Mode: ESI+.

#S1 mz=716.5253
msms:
  81.070: 20  # C6H9+
  83.086: 7  # C6H11+
  85.101: 7  # C6H13+
  93.070: 5  # C7H9+
  95.086: 22  # C7H11+
  97.101: 5  # C7H13+
  109.101: 10  # C8H13+
  123.117: 7  # C9H15+
  306.279: 4  # C20H36NO+
  575.504: 100  # C37H67O4+
ID: phosphatidylethanolamine; PE 34:2; C39H74NO8P; [M+H]+. It comes off at 311 s.

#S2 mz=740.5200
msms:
  81.070: 30  # C6H9+
  93.070: 9  # C7H9+
  95.085: 28  # C7H11+
  107.085: 7  # C8H11+
  109.101: 15  # C8H13+
  121.101: 9  # C9H13+
  123.117: 7  # C9H15+
  306.278: 39  # C20H36NO+
  337.274: 15  # C21H37O3+
  599.503: 100  # C39H67O4+
ID: phosphatidylethanolamine; PE 36:4; C41H74NO8P; [M+H]+. It comes off at 312 s.

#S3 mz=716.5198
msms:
  81.070: 21  # C6H9+
  83.086: 7  # C6H11+
  85.101: 6  # C6H13+
  93.070: 4  # C7H9+
  95.086: 21  # C7H11+
  97.101: 4
  109.101: 12  # C8H13+
  123.117: 6  # C9H15+
  306.279: 5  # C20H36NO+
  575.504: 100  # C37H67O4+
ID: Level 3: PE 34:2 | C39H74NO8P | [M+H]+. It comes off at 312 s.

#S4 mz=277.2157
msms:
  79.054: 52  # C6H7+
  81.070: 53  # C6H9+
  93.070: 100  # C7H9+
  95.086: 45  # C7H11+
  107.086: 64  # C8H11+
  121.101: 64  # C9H13+
  135.117: 81  # C10H15+
  149.133: 30  # C11H17+
  179.143: 73  # C12H19O+ loss of C6H10O
  277.216: 91  # C18H29O2+ precursor
ID: The ion is C18H29O2+. Estimated probability 1.00. It comes off at 314 s.

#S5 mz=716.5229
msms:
  81.070: 22  # C6H9+
  83.086: 8  # C6H11+
  85.101: 6  # C6H13+
  93.070: 4  # C7H9+
  95.086: 23  # C7H11+
  97.101: 5  # C7H13+
  109.101: 10  # C8H13+
  123.117: 6  # C9H15+
  306.279: 5  # C20H36NO+
  575.504: 100  # C37H67O4+
ID: phosphatidylethanolamine; PE 34:2; C39H74NO8P; [M+H]+. It comes off at 314 s.

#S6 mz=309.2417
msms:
  79.054: 40  # C6H7+
  81.070: 62  # C6H9+
  93.070: 59  # C7H9+
  95.085: 56  # C7H11+
  107.086: 40  # C8H11+
  119.086: 38  # C9H11+
  133.101: 33  # C10H13+
  135.117: 32  # C10H15+
  277.216: 100  # C18H29O2+ loss of CH4O
  309.242: 55  # C19H33O3+ precursor
ID: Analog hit: FA 18:1;O methyl ester | [M+H-H2O]+ | delta +13.9793 | +O -H2. (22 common, 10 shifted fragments) That gives C19H33O3+. The formula is firmer than the structure. It comes off at 314 s.

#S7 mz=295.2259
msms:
  79.054: 25  # C6H7+
  81.034: 23  # C5H5O+
  81.070: 38  # C6H9+
  93.070: 39  # C7H9+
  95.049: 33  # C6H7O+
  95.085: 23  # C7H11+
  107.086: 29  # C8H11+
  133.101: 23  # C10H13+
  151.112: 64  # C10H15O+
  277.216: 100  # C18H29O2+ loss of H2O
ID: The ion is C18H31O3+. Estimated probability 1.00. It comes off at 316 s.

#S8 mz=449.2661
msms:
  81.070: 21  # C6H9+
  83.086: 9  # C6H11+
  93.070: 7  # C7H9+
  95.085: 21  # C7H11+
  109.101: 12  # C8H13+
  113.000: 29  # CH6O4P+
  121.101: 6  # C9H13+
  169.026: 32  # C4H10O5P+
  263.237: 6  # C18H31O+
  337.273: 100  # C21H37O3+
ID: Ion C22H42O7P+, likely [M+H]+ of C22H41O7P; structure open. Class: Glycerophospholipids. Estimated probability 0.97. It comes off at 316 s.
Candidates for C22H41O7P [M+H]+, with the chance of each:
- 44% CCCCCC=CCC=CCCCCCCCC(=O)OCC(O)COP(=O)(O)OC
- 5% CCCCCC=CCC=CCCCCCCCC(=O)OC(CO)COP(=O)(O)OC (in silico)
- 51% none of these

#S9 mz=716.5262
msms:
  81.070: 23  # C6H9+
  83.086: 8  # C6H11+
  85.101: 6  # C6H13+
  93.070: 4  # C7H9+
  95.086: 22  # C7H11+
  97.101: 4  # C7H13+
  109.101: 12  # C8H13+
  123.117: 7  # C9H15+
  306.278: 5  # C20H36NO+
  575.504: 100  # C37H67O4+
ID: The ion is C39H75NO8P+. Estimated probability 1.00. It comes off at 317 s.

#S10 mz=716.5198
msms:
  79.054: 4  # C6H7+
  81.070: 22  # C6H9+
  83.086: 7  # C6H11+
  85.101: 6  # C6H13+
  95.086: 21  # C7H11+
  97.101: 5  # C7H13+
  109.101: 12  # C8H13+
  123.117: 6  # C9H15+
  306.279: 5  # C20H36NO+
  575.504: 100  # C37H67O4+
ID: phosphatidylethanolamine; PE 34:2; C39H74NO8P; [M+H]+. It comes off at 318 s.

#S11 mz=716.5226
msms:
  81.070: 22  # C6H9+
  83.086: 7  # C6H11+
  85.101: 7  # C6H13+
  93.070: 5  # C7H9+
  95.086: 23  # C7H11+
  97.101: 5  # C7H13+
  109.101: 11  # C8H13+
  123.117: 7  # C9H15+
  306.279: 4  # C20H36NO+
  575.504: 100  # C37H67O4+
ID: PE 34:2, C39H74NO8P, [M+H]+; phosphatidylethanolamine by its class-specific fragments. It comes off at 318 s.

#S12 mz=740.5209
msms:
  79.054: 7  # C6H7+
  81.070: 34  # C6H9+
  93.070: 11  # C7H9+
  95.086: 29  # C7H11+
  109.101: 14  # C8H13+
  121.101: 7  # C9H13+
  123.117: 9  # C9H15+
  306.278: 32  # C20H36NO+
  337.273: 12  # C21H37O3+
  599.503: 100  # C39H67O4+
ID: Level 3: PE 36:4 | C41H74NO8P | [M+H]+. It comes off at 318 s.

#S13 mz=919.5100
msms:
  134.982: 28  # CH5NaO4P+
  209.018: 4
  337.273: 13
  359.255: 4  # C21H36NaO3+
  377.266: 4
  471.248: 100
ID: The ion is C44H82NaO14P2+. Estimated probability 0.91. It comes off at 319 s.

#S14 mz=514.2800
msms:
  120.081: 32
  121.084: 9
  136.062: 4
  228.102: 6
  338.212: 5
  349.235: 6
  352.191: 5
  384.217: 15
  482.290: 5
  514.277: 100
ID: Not annotated. It comes off at 319 s.

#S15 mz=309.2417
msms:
  79.054: 21  # C6H7+
  81.070: 34  # C6H9+
  93.070: 27  # C7H9+
  95.085: 26  # C7H11+
  107.085: 30  # C8H11+
  109.101: 29  # C8H13+
  121.101: 24  # C9H13+
  135.117: 21  # C10H15+
  277.216: 100  # C18H29O2+ loss of CH4O
  309.242: 45  # C19H33O3+ precursor
ID: The ion is C19H33O3+. Class: Fatty Acyls. Estimated probability 1.00. It comes off at 320 s.

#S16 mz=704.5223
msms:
  81.070: 17  # C6H9+
  83.086: 8  # C6H11+
  85.101: 5  # C6H13+
  93.070: 4  # C7H9+
  95.085: 21  # C7H11+
  109.101: 9  # C8H13+
  123.117: 7  # C9H15+
  169.026: 7  # C4H10O5P+
  263.237: 4
  575.504: 100  # C37H67O4+
ID: The ion is C38H75NO8P+. Estimated probability 1.00. It comes off at 322 s.

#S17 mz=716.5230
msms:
  81.070: 20  # C6H9+
  83.086: 7  # C6H11+
  85.101: 6  # C6H13+
  93.070: 4  # C7H9+
  95.086: 23  # C7H11+
  97.101: 5  # C7H13+
  109.101: 11  # C8H13+
  123.117: 7  # C9H15+
  306.279: 4  # C20H36NO+
  575.504: 100  # C37H67O4+
ID: Lipid: PE 34:2 (C39H74NO8P, [M+H]+). It comes off at 324 s.

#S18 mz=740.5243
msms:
  79.054: 6  # C6H7+
  81.070: 31  # C6H9+
  93.070: 8  # C7H9+
  95.086: 27  # C7H11+
  109.101: 9  # C8H13+
  123.117: 7  # C9H15+
  263.237: 6  # C18H31O+
  306.279: 18  # C20H36NO+
  337.273: 11  # C21H37O3+
  599.504: 100  # C39H67O4+
ID: phosphatidylethanolamine; PE 36:4; C41H74NO8P; [M+H]+. It comes off at 324 s.

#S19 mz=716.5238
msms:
  81.070: 21  # C6H9+
  83.086: 7  # C6H11+
  85.101: 7  # C6H13+
  93.070: 5  # C7H9+
  95.086: 22  # C7H11+
  97.101: 5  # C7H13+
  109.101: 11  # C8H13+
  123.117: 6  # C9H15+
  306.279: 4  # C20H36NO+
  575.504: 100  # C37H67O4+
ID: Lipid: PE 34:2 (C39H74NO8P, [M+H]+). It comes off at 330 s.

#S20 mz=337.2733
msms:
  81.070: 55  # C6H9+
  83.086: 20  # C6H11+
  93.070: 15  # C7H9+
  95.086: 49  # C7H11+
  97.101: 13  # C7H13+
  107.086: 11  # C8H11+
  109.101: 26  # C8H13+
  121.101: 11  # C9H13+
  123.117: 11  # C9H15+
  337.273: 100  # C21H37O3+ precursor
ID: The ion is C21H37O3+. Estimated probability 1.00. It comes off at 331 s.

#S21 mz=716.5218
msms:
  81.070: 19  # C6H9+
  83.086: 7  # C6H11+
  85.101: 6  # C6H13+
  93.070: 4  # C7H9+
  95.086: 19  # C7H11+
  97.101: 4
  109.101: 11  # C8H13+
  123.117: 6  # C9H15+
  306.279: 4
  575.504: 100  # C37H67O4+
ID: phosphatidylethanolamine; PE 34:2; C39H74NO8P; [M+H]+. It comes off at 332 s.

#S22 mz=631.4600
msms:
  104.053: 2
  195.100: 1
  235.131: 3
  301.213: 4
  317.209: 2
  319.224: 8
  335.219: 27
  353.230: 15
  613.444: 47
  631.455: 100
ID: Unassigned. It comes off at 333 s.

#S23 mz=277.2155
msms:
  79.054: 34  # C6H7+
  81.034: 24  # C5H5O+
  81.070: 38  # C6H9+
  93.070: 54  # C7H9+
  95.049: 27  # C6H7O+
  95.086: 23  # C7H11+
  107.086: 35  # C8H11+
  135.117: 24  # C10H15+
  151.112: 31  # C10H15O+
  277.216: 100  # C18H29O2+ precursor
ID: The ion is C18H29O2+. Estimated probability 1.00. It comes off at 333 s.

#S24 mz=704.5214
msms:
  81.070: 19  # C6H9+
  83.086: 5  # C6H11+
  85.101: 6  # C6H13+
  95.086: 20  # C7H11+
  97.101: 4
  109.101: 12  # C8H13+
  123.117: 5  # C9H15+
  169.026: 7  # C4H10O5P+
  184.074: 5  # C5H15NO4P+
  575.504: 100  # C37H67O4+
ID: The ion is C38H75NO8P+. Estimated probability 1.00. It comes off at 334 s.

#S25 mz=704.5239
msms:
  81.070: 21  # C6H9+
  83.086: 7  # C6H11+
  85.101: 7  # C6H13+
  93.070: 4
  95.086: 19  # C7H11+
  97.101: 4
  109.101: 11  # C8H13+
  123.117: 5  # C9H15+
  169.026: 7  # C4H10O5P+
  575.504: 100  # C37H67O4+
ID: The ion is C38H75NO8P+. Class: Glycerophospholipids. Estimated probability 1.00. It comes off at 337 s.

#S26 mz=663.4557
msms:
  86.097: 4
  327.079: 23
  375.104: 2
  383.141: 48  # C22H24O4P+
  439.203: 74  # C26H32O4P+
  474.280: 2
  495.266: 100  # C30H40O4P+
  551.328: 68  # C34H48O4P+
  605.873: 2
  607.391: 46  # C38H56O4P+ loss of C4H8
ID: [M+H]+ of Tris(2,4-di-tert-butylphenyl)phosphate (C42H63O4P); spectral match. CC(C)(C)c1ccc(OP(=O)(Oc2ccc(C(C)(C)C)cc2C(C)(C)C)Oc2ccc(C(C)(C)C)cc2C(C)(C)C)c(C(C)(C)C)c1. (Organic acids and derivatives > Organic phosphoric acids and derivatives). It comes off at 337 s.

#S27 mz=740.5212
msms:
  79.054: 8  # C6H7+
  81.070: 34  # C6H9+
  93.070: 10  # C7H9+
  95.086: 25  # C7H11+
  109.101: 12  # C8H13+
  121.101: 11  # C9H13+
  123.117: 7  # C9H15+
  306.278: 17  # C20H36NO+
  337.274: 8  # C21H37O3+
  599.504: 100  # C39H67O4+
ID: Fragments are those of a phosphatidylethanolamine. Mass fits PE 36:4, C41H74NO8P, as [M+H]+. It comes off at 337 s.

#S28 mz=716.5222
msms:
  81.070: 19  # C6H9+
  83.086: 6  # C6H11+
  85.101: 6  # C6H13+
  93.070: 4  # C7H9+
  95.086: 20  # C7H11+
  97.101: 4  # C7H13+
  109.101: 11  # C8H13+
  123.117: 6  # C9H15+
  306.278: 3
  575.504: 100  # C37H67O4+
ID: Level 3: PE 34:2 | C39H74NO8P | [M+H]+. It comes off at 338 s.

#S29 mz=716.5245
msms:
  79.054: 4  # C6H7+
  81.070: 20  # C6H9+
  83.086: 6  # C6H11+
  85.101: 6  # C6H13+
  95.086: 21  # C7H11+
  97.101: 4  # C7H13+
  109.101: 10  # C8H13+
  123.117: 6  # C9H15+
  239.237: 4
  575.504: 100  # C37H67O4+
ID: Lipid: PE 34:2 (C39H74NO8P, [M+H]+). It comes off at 339 s.

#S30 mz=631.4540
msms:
  195.099: 14  # C9H16NaO3+
  235.131: 6  # C12H20NaO3+
  301.214: 7  # C18H30NaO2+
  317.208: 3  # C18H30NaO3+
  318.212: 2
  319.224: 20  # C18H32NaO3+
  335.219: 54  # C18H32NaO4+
  353.230: 15  # C18H34NaO5+
  613.444: 14  # C36H62NaO6+ loss of H2O
  631.454: 100  # C36H64NaO7+ precursor
ID: Ion C36H64NaO7+, likely [M+Na]+ of C36H64O7; structure open. Class: Fatty Acyls. Estimated probability 0.96. It comes off at 339 s.

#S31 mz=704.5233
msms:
  81.070: 18  # C6H9+
  83.086: 8  # C6H11+
  85.101: 6  # C6H13+
  93.070: 4  # C7H9+
  95.086: 21  # C7H11+
  97.101: 5  # C7H13+
  109.101: 10  # C8H13+
  123.117: 6  # C9H15+
  169.026: 7  # C4H10O5P+
  575.504: 100  # C37H67O4+
ID: The ion is C38H75NO8P+. Class: Glycerophospholipids. Estimated probability 1.00. It comes off at 342 s.

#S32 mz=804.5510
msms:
  81.070: 12  # C6H9+
  86.097: 40  # C5H12N+
  95.086: 11  # C7H11+
  146.982: 100  # C2H5NaO4P+
  319.119: 3
  465.241: 4
  599.504: 11
  621.487: 75
  745.473: 35
  804.556: 34  # C44H80NNaO8P+ precursor
ID: Ion C44H80NNaO8P+, likely [M+Na]+ of C44H80NO8P; structure open. Class: Glycerophospholipids. Estimated probability 0.96. It comes off at 343 s.

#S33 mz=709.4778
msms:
  81.070: 14  # C6H9+
  83.086: 4
  85.101: 5  # C6H13+
  95.086: 15  # C7H11+
  109.101: 8  # C8H13+
  134.982: 100  # CH5NaO4P+
  453.238: 5  # C22H39NaO6P+
  575.504: 22
  597.486: 90
  709.478: 34  # C38H71NaO8P+ precursor
ID: Ion C38H71NaO8P+, likely [M+Na]+ of C38H71O8P; structure open. Class: Glycerophospholipids. Estimated probability 0.99. It comes off at 345 s.
Candidates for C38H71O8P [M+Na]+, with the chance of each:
- 30% CCCCCC=CCC=CCCCCCCCC(=O)OC(COC(=O)CCCCCCCCCCCCCCC)COP(=O)(O)OC
- 5% CCCCCC=CCC=CCCCCCCCC(=O)OCC(COP(=O)(O)OC)OC(=O)CCCCCCCCCCCCCCC (in silico)
- 4% CCCCCCC=CCC=CCCCCCCCC(=O)OC(COC(=O)CCCCCCCCCCCCCC)COP(=O)(O)OC
- 3% CCCCCC=CCC=CCCCCCCCCCC(=O)OC(COC(=O)CCCCCCCCCCCCC)COP(=O)(O)OC
- 58% none of these

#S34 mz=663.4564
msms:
  256.129: 2
  327.078: 3
  383.140: 12  # C22H24O4P+
  439.204: 15  # C26H32O4P+
  495.265: 28  # C30H40O4P+
  520.398: 2
  551.331: 20  # C34H48O4P+
  566.400: 10
  607.392: 12  # C38H56O4P+ loss of C4H8
  663.458: 100  # C42H64O4P+ precursor
ID: Level 3: C42H63O4P | [M+H]+ | Tris(2,4-di-tert-butylphenyl)phosphate or isomer | CC(C)(C)c1ccc(OP(=O)(Oc2ccc(C(C)(C)C)cc2C(C)(C)C)Oc2ccc(C(C)(C)C)cc2C(C)(C)C)c(C(C)(C)C)c1. It comes off at 346 s.

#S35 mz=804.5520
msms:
  81.070: 14  # C6H9+
  86.097: 53  # C5H12N+
  118.044: 6
  146.982: 99  # C2H5NaO4P+
  599.502: 12
  621.486: 100
  640.442: 7
  745.481: 41  # C41H71NaO8P+ loss of C3H9N
  775.082: 7
  804.548: 37  # C44H80NNaO8P+ precursor
ID: Ion C44H80NNaO8P+, likely [M+Na]+ of C44H80NO8P; structure open. Class: Glycerophospholipids. Estimated probability 0.96. It comes off at 348 s.

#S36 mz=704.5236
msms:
  81.070: 19  # C6H9+
  83.085: 9  # C6H11+
  85.101: 6  # C6H13+
  93.070: 4  # C7H9+
  95.086: 18  # C7H11+
  97.101: 3
  109.101: 9  # C8H13+
  123.117: 7  # C9H15+
  169.026: 6  # C4H10O5P+
  575.503: 100  # C37H67O4+
ID: The ion is C38H75NO8P+. Estimated probability 1.00. It comes off at 349 s.

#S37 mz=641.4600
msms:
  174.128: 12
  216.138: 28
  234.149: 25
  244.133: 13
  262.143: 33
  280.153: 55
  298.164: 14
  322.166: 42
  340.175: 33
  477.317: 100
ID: No confident match or formula. It comes off at 353 s.

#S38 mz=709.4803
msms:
  81.070: 8  # C6H9+
  95.085: 19  # C7H11+
  123.116: 5  # C9H15+
  134.982: 100  # CH5NaO4P+
  255.757: 6
  326.900: 6
  416.032: 5
  575.501: 11
  597.485: 90
  709.473: 45  # C38H71NaO8P+ precursor
ID: Ion C38H71NaO8P+, likely [M+Na]+ of C38H71O8P; structure open. Class: Glycerophospholipids. Estimated probability 0.97. It comes off at 354 s.
Candidates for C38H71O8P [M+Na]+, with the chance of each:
- 30% CCCCCC=CCC=CCCCCCCCC(=O)OC(COC(=O)CCCCCCCCCCCCCCC)COP(=O)(O)OC
- 5% CCCCCC=CCC=CCCCCCCCC(=O)OCC(COP(=O)(O)OC)OC(=O)CCCCCCCCCCCCCCC (in silico)
- 4% CCCCCCC=CCC=CCCCCCCCC(=O)OC(COC(=O)CCCCCCCCCCCCCC)COP(=O)(O)OC
- 3% CCCCCC=CCC=CCCCCCCCCCC(=O)OC(COC(=O)CCCCCCCCCCCCC)COP(=O)(O)OC
- 58% none of these

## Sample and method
Organism or sample type: Zea mays, Bacillus subtilis
Acquired on: Q-Exactive
Preparation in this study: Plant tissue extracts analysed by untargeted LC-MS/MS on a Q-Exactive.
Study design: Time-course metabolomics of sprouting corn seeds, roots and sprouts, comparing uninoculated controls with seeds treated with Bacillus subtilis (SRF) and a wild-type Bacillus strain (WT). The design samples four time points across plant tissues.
Time: time point T2
Material: seed
Dataset: Corn Time Laps II
Keywords: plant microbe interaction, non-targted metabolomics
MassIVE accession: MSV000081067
